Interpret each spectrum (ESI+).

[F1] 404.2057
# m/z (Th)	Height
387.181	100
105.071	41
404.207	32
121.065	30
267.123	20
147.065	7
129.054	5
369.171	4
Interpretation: Likely formula C22H26O6 ([M+NH4]+, ion C22H30NO6+). Confidence 0.99. RT = 32 s.
Chance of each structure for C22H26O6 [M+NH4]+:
- Cc1ccc(C2OC3COC(c4ccc(C)cc4)OC3C(C(O)CO)O2)cc1, p=47%
- Cc1cccc(C2OC3COC(c4cccc(C)c4)OC3C(C(O)CO)O2)c1, p=6%
- Cc1ccccc1C1OC2COC(c3ccccc3C)OC2C(C(O)CO)O1, p=5%
- Cc1ccc(C2OCC(C3OC(c4ccc(C)cc4)OC3C(O)CO)O2)cc1, p=4%
- not listed, p=38%
Assigned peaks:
- m/z 404.207 C22H30NO6+ (precursor)
- m/z 387.181 C22H27O6+ loss of NH3
- m/z 369.171 C22H25O5+ loss of H2O + NH3
- m/z 267.123 C14H19O5+
- m/z 147.065 C6H11O4+
- m/z 129.054 C6H9O3+
- m/z 121.065 C8H9O+
- m/z 105.071 C8H9+

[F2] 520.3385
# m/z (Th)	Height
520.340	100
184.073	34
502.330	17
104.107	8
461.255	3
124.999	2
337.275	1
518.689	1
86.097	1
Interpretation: [M+H]+ of LPC 18:2, C26H50NO7P (rule-based lipid annotation). RT = 93 s.
Assigned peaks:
- m/z 520.340 C26H51NO7P+ (precursor)
- m/z 502.330 C26H49NO6P+ loss of H2O
- m/z 337.275 C21H37O3+
- m/z 184.073 C5H15NO4P+
- m/z 124.999 C2H6O4P+
- m/z 104.107 C5H14NO+
- m/z 86.097 C5H12N+

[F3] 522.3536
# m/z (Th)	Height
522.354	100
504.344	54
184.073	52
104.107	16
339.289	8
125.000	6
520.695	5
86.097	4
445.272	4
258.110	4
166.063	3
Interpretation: LPC 18:1, C26H52NO7P, [M+H]+; lysophosphatidylcholine by its class-specific fragments. RT = 110 s.
Assigned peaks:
- m/z 522.354 C26H53NO7P+ (precursor)
- m/z 504.344 C26H51NO6P+ loss of H2O
- m/z 445.272 C23H42O6P+ loss of C3H11NO
- m/z 339.289 C21H39O3+
- m/z 258.110 C8H21NO6P+
- m/z 184.073 C5H15NO4P+
- m/z 166.063 C5H13NO3P+
- m/z 125.000 C2H6O4P+
- m/z 104.107 C5H14NO+

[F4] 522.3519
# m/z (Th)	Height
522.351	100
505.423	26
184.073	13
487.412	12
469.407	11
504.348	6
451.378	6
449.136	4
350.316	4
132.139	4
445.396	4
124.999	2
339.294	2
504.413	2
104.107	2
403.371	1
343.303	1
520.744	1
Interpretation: lysophosphatidylcholine; LPC 18:1; C26H52NO7P; [M+H]+. RT = 187 s.
Assigned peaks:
- m/z 522.351 C26H53NO7P+ (precursor)
- m/z 184.073 C5H15NO4P+
- m/z 132.139 C7H18NO+
- m/z 124.999 C2H6O4P+
- m/z 104.107 C5H14NO+

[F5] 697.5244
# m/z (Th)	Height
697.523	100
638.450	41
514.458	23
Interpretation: Lipid SM 32:1;O2 (C37H75N2O6P, [M+Na]+); chains and positions are not fixed. Confidence 0.96. RT = 312 s.
Assigned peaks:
- m/z 697.523 C37H75N2NaO6P+ (precursor)
- m/z 638.450 C34H66NNaO6P+ loss of C3H9N

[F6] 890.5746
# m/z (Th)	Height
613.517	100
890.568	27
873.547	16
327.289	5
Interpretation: Likely formula C46H81O13P ([M+NH4]+, ion C46H85NO13P+). Confidence 0.99. RT = 334 s.
Assigned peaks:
- m/z 890.568 C46H85NO13P+ (precursor)
- m/z 873.547 C46H82O13P+ loss of NH3
- m/z 613.517 C40H69O4+
- m/z 327.289 C20H39O3+

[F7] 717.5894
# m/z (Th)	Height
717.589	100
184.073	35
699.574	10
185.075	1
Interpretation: Level 3: SM 35:1;O2 | C40H81N2O6P | [M+H]+. RT = 353 s.
Assigned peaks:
- m/z 717.589 C40H82N2O6P+ (precursor)
- m/z 699.574 C40H80N2O5P+ loss of H2O
- m/z 184.073 C5H15NO4P+

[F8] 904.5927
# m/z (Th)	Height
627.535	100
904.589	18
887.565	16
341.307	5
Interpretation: Likely formula C47H83O13P ([M+NH4]+, ion C47H87NO13P+). Confidence 0.99. RT = 354 s.
Assigned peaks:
- m/z 904.589 C47H87NO13P+ (precursor)
- m/z 887.565 C47H84O13P+ loss of NH3
- m/z 627.535 C41H71O4+

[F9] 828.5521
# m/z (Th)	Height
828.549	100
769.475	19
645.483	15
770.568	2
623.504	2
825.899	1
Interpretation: Likely formula C46H80NO8P ([M+Na]+, ion C46H80NNaO8P+). Confidence 0.92. RT = 376 s.
Assigned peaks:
- m/z 828.549 C46H80NNaO8P+ (precursor)
- m/z 769.475 C43H71NaO8P+ loss of C3H9N
- m/z 623.504 C41H67O4+

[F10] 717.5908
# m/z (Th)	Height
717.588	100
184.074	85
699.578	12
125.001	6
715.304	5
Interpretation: Lipid: SM 35:1;O2 (C40H81N2O6P, [M+H]+). RT = 378 s.
Assigned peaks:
- m/z 717.588 C40H82N2O6P+ (precursor)
- m/z 699.578 C40H80N2O5P+ loss of H2O
- m/z 184.074 C5H15NO4P+
- m/z 125.001 C2H6O4P+

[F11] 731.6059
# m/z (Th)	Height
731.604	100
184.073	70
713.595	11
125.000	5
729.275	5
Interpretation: Fragments are those of a sphingomyelin. Mass fits SM 36:1;O2, C41H83N2O6P, as [M+H]+. RT = 402 s.
Assigned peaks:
- m/z 731.604 C41H84N2O6P+ (precursor)
- m/z 713.595 C41H82N2O5P+ loss of H2O
- m/z 184.073 C5H15NO4P+
- m/z 125.000 C2H6O4P+

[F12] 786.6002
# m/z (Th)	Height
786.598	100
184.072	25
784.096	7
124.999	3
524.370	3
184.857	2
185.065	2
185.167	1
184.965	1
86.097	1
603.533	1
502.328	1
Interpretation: PC 36:2, C44H84NO8P, [M+H]+; phosphatidylcholine by its class-specific fragments. RT = 421 s.
Assigned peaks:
- m/z 786.598 C44H85NO8P+ (precursor)
- m/z 603.533 C39H71O4+
- m/z 524.370 C26H55NO7P+
- m/z 502.328 C26H49NO6P+
- m/z 184.072 C5H15NO4P+
- m/z 124.999 C2H6O4P+
- m/z 86.097 C5H12N+

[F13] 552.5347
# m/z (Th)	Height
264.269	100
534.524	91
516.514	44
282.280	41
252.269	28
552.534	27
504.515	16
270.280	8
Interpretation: Cer 18:1;O2/17:0, C35H69NO3, [M+H]+; ceramide by its class-specific fragments. RT = 429 s.
Assigned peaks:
- m/z 552.534 C35H70NO3+ (precursor)
- m/z 534.524 C35H68NO2+ loss of H2O
- m/z 516.514 C35H66NO+ loss of 2 H2O
- m/z 504.515 C34H66NO+ loss of CH4O2
- m/z 282.280 C18H36NO+
- m/z 270.280 C17H36NO+
- m/z 264.269 C18H34N+
- m/z 252.269 C17H34N+

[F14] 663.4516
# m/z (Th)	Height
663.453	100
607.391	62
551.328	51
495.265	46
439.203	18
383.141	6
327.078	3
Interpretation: Neutral formula C42H63O4P ([M+H]+); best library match Tris(2,4-di-tert-butylphenyl)phosphate, SMILES c1(C(C)(C)C)ccc(OP(=O)(Oc2ccc(C(C)(C)C)cc2C(C)(C)C)Oc2ccc(C(C)(C)C)cc2C(C)(C)C)c(C(C)(C)C)c1. RT = 453 s.
Assigned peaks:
- m/z 663.453 C42H64O4P+ (precursor)
- m/z 607.391 C38H56O4P+ loss of C4H8
- m/z 551.328 C34H48O4P+
- m/z 495.265 C30H40O4P+
- m/z 439.203 C26H32O4P+
- m/z 383.141 C22H24O4P+

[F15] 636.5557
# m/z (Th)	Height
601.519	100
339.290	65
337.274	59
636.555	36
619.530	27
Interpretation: Lipid: DG 18:1_18:2 (C39H70O5, [M+NH4]+). RT = 461 s.
Assigned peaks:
- m/z 636.555 C39H74NO5+ (precursor)
- m/z 619.530 C39H71O5+ loss of NH3
- m/z 601.519 C39H69O4+ loss of H2O + NH3
- m/z 339.290 C21H39O3+
- m/z 337.274 C21H37O3+

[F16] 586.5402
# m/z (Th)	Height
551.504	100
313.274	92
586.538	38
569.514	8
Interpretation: diacylglycerol; DG 16:0_16:0; C35H68O5; [M+NH4]+. RT = 474 s.
Assigned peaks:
- m/z 586.538 C35H72NO5+ (precursor)
- m/z 569.514 C35H69O5+ loss of NH3
- m/z 551.504 C35H67O4+ loss of H2O + NH3
- m/z 313.274 C19H37O3+

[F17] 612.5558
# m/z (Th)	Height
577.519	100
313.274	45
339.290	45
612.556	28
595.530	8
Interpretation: diacylglycerol; DG 16:0_18:1; C37H70O5; [M+NH4]+. RT = 479 s.
Assigned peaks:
- m/z 612.556 C37H74NO5+ (precursor)
- m/z 595.530 C37H71O5+ loss of NH3
- m/z 577.519 C37H69O4+ loss of H2O + NH3
- m/z 339.290 C21H39O3+
- m/z 313.274 C19H37O3+

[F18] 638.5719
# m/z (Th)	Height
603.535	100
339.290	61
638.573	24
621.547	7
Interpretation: Level 3: DG 18:1_18:1 | C39H72O5 | [M+NH4]+. RT = 484 s.
Assigned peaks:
- m/z 638.573 C39H76NO5+ (precursor)
- m/z 621.547 C39H73O5+ loss of NH3
- m/z 603.535 C39H71O4+ loss of H2O + NH3
- m/z 339.290 C21H39O3+

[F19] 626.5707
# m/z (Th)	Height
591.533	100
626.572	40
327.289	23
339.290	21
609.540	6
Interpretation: diacylglycerol; DG 17:0_18:1; C38H72O5; [M+NH4]+. RT = 491 s.
Assigned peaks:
- m/z 626.572 C38H76NO5+ (precursor)
- m/z 591.533 C38H71O4+ loss of H2O + NH3
- m/z 339.290 C21H39O3+
- m/z 327.289 C20H39O3+

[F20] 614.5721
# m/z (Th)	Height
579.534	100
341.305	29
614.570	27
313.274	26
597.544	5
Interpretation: diacylglycerol; DG 16:0_18:0; C37H72O5; [M+NH4]+. RT = 504 s.
Assigned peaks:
- m/z 614.570 C37H76NO5+ (precursor)
- m/z 597.544 C37H73O5+ loss of NH3
- m/z 579.534 C37H71O4+ loss of H2O + NH3
- m/z 341.305 C21H41O3+
- m/z 313.274 C19H37O3+

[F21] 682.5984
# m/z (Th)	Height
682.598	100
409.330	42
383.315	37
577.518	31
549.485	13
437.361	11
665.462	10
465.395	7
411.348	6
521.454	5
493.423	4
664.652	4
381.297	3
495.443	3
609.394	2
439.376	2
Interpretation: triacylglycerol; TG 38:1; C41H76O6; [M+NH4]+. RT = 530 s.
Assigned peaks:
- m/z 682.598 C41H80NO6+ (precursor)
- m/z 577.518 C37H69O4+
- m/z 549.485 C35H65O4+
- m/z 521.454 C33H61O4+
- m/z 493.423 C31H57O4+
- m/z 465.395 C29H53O4+
- m/z 439.376 C27H51O4+
- m/z 437.361 C27H49O4+
- m/z 411.348 C25H47O4+
- m/z 409.330 C25H45O4+
- m/z 383.315 C23H43O4+
- m/z 381.297 C23H41O4+

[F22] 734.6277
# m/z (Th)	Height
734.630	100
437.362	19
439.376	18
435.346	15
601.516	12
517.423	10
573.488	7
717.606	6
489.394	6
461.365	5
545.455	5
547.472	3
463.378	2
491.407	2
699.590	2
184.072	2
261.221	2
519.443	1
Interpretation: Level 3: TG 42:3 | C45H80O6 | [M+NH4]+. RT = 540 s.
Assigned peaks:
- m/z 734.630 C45H84NO6+ (precursor)
- m/z 699.590 C45H79O5+ loss of H2O + NH3
- m/z 601.516 C39H69O4+
- m/z 573.488 C37H65O4+
- m/z 547.472 C35H63O4+
- m/z 545.455 C35H61O4+
- m/z 519.443 C33H59O4+
- m/z 517.423 C33H57O4+
- m/z 491.407 C31H55O4+
- m/z 489.394 C31H53O4+
- m/z 463.378 C29H51O4+
- m/z 439.376 C27H51O4+
- m/z 437.362 C27H49O4+
- m/z 435.346 C27H47O4+
- m/z 261.221 C18H29O+

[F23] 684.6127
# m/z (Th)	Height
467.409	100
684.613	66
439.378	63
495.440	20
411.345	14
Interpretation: [M+NH4]+ of TG 38:0, C41H78O6 (rule-based lipid annotation). RT = 545 s.
Assigned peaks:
- m/z 684.613 C41H82NO6+ (precursor)
- m/z 495.440 C31H59O4+
- m/z 467.409 C29H55O4+
- m/z 439.378 C27H51O4+
- m/z 411.345 C25H47O4+

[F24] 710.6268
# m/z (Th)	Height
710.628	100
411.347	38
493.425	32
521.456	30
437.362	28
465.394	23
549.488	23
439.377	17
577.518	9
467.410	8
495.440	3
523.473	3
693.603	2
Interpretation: triacylglycerol; TG 40:1; C43H80O6; [M+NH4]+. RT = 550 s.
Assigned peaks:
- m/z 710.628 C43H84NO6+ (precursor)
- m/z 693.603 C43H81O6+ loss of NH3
- m/z 577.518 C37H69O4+
- m/z 549.488 C35H65O4+
- m/z 523.473 C33H63O4+
- m/z 521.456 C33H61O4+
- m/z 495.440 C31H59O4+
- m/z 493.425 C31H57O4+
- m/z 467.410 C29H55O4+
- m/z 465.394 C29H53O4+
- m/z 439.377 C27H51O4+
- m/z 437.362 C27H49O4+
- m/z 411.347 C25H47O4+

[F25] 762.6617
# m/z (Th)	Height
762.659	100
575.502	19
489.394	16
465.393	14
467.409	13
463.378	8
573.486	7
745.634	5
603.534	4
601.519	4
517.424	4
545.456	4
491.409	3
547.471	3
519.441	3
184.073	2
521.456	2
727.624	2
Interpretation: Lipid: TG 44:3 (C47H84O6, [M+NH4]+). RT = 564 s.
Assigned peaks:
- m/z 762.659 C47H88NO6+ (precursor)
- m/z 745.634 C47H85O6+ loss of NH3
- m/z 727.624 C47H83O5+ loss of H2O + NH3
- m/z 603.534 C39H71O4+
- m/z 601.519 C39H69O4+
- m/z 575.502 C37H67O4+
- m/z 573.486 C37H65O4+
- m/z 547.471 C35H63O4+
- m/z 545.456 C35H61O4+
- m/z 521.456 C33H61O4+
- m/z 519.441 C33H59O4+
- m/z 517.424 C33H57O4+
- m/z 491.409 C31H55O4+
- m/z 489.394 C31H53O4+
- m/z 467.409 C29H55O4+
- m/z 465.393 C29H53O4+
- m/z 463.378 C29H51O4+

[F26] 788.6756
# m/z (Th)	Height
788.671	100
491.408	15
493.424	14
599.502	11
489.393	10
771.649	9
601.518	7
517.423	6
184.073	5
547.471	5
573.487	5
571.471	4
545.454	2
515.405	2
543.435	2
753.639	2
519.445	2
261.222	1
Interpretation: [M+NH4]+ of TG 46:4, C49H86O6 (rule-based lipid annotation). Sum composition; the individual chains are not resolved. RT = 565 s.
Assigned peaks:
- m/z 788.671 C49H90NO6+ (precursor)
- m/z 771.649 C49H87O6+ loss of NH3
- m/z 753.639 C49H85O5+ loss of H2O + NH3
- m/z 601.518 C39H69O4+
- m/z 599.502 C39H67O4+
- m/z 573.487 C37H65O4+
- m/z 571.471 C37H63O4+
- m/z 547.471 C35H63O4+
- m/z 545.454 C35H61O4+
- m/z 517.423 C33H57O4+
- m/z 493.424 C31H57O4+
- m/z 491.408 C31H55O4+
- m/z 489.393 C31H53O4+
- m/z 261.222 C18H29O+

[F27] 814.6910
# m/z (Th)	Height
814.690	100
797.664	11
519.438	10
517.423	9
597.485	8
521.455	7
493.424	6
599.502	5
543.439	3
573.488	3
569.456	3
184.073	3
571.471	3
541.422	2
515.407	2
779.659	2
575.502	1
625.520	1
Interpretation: triacylglycerol; TG 48:5; C51H88O6; [M+NH4]+. RT = 571 s.
Assigned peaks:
- m/z 814.690 C51H92NO6+ (precursor)
- m/z 797.664 C51H89O6+ loss of NH3
- m/z 625.520 C41H69O4+
- m/z 599.502 C39H67O4+
- m/z 597.485 C39H65O4+
- m/z 575.502 C37H67O4+
- m/z 573.488 C37H65O4+
- m/z 571.471 C37H63O4+
- m/z 569.456 C37H61O4+
- m/z 543.439 C35H59O4+
- m/z 541.422 C35H57O4+
- m/z 521.455 C33H61O4+
- m/z 519.438 C33H59O4+
- m/z 517.423 C33H57O4+
- m/z 515.407 C33H55O4+
- m/z 493.424 C31H57O4+

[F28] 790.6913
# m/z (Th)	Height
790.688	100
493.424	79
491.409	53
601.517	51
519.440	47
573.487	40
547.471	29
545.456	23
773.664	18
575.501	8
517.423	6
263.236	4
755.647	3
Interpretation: [M+NH4]+ of TG 46:3, C49H88O6 (rule-based lipid annotation). Only the total of carbons and double bonds is known. RT = 576 s.
Assigned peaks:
- m/z 790.688 C49H92NO6+ (precursor)
- m/z 773.664 C49H89O6+ loss of NH3
- m/z 601.517 C39H69O4+
- m/z 575.501 C37H67O4+
- m/z 573.487 C37H65O4+
- m/z 547.471 C35H63O4+
- m/z 545.456 C35H61O4+
- m/z 519.440 C33H59O4+
- m/z 517.423 C33H57O4+
- m/z 493.424 C31H57O4+
- m/z 491.409 C31H55O4+
- m/z 263.236 C18H31O+

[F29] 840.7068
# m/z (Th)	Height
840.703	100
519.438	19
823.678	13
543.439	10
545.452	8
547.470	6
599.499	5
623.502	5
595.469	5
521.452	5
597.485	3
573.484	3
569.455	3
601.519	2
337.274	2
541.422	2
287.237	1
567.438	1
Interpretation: Level 3: TG 50:6 | C53H90O6 | [M+NH4]+. RT = 576 s.
Assigned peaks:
- m/z 840.703 C53H94NO6+ (precursor)
- m/z 823.678 C53H91O6+ loss of NH3
- m/z 623.502 C41H67O4+
- m/z 601.519 C39H69O4+
- m/z 599.499 C39H67O4+
- m/z 597.485 C39H65O4+
- m/z 595.469 C39H63O4+
- m/z 573.484 C37H65O4+
- m/z 569.455 C37H61O4+
- m/z 567.438 C37H59O4+
- m/z 547.470 C35H63O4+
- m/z 543.439 C35H59O4+
- m/z 541.422 C35H57O4+
- m/z 519.438 C33H59O4+
- m/z 337.274 C21H37O3+
- m/z 287.237 C20H31O+

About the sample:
Method: QTOF positive mode
Material: pooled human plasma standard
Run type: standard
Data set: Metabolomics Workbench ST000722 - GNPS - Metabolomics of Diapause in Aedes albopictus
Tags: Metabolomics Workbench, ST000722, MS analysis
Accession: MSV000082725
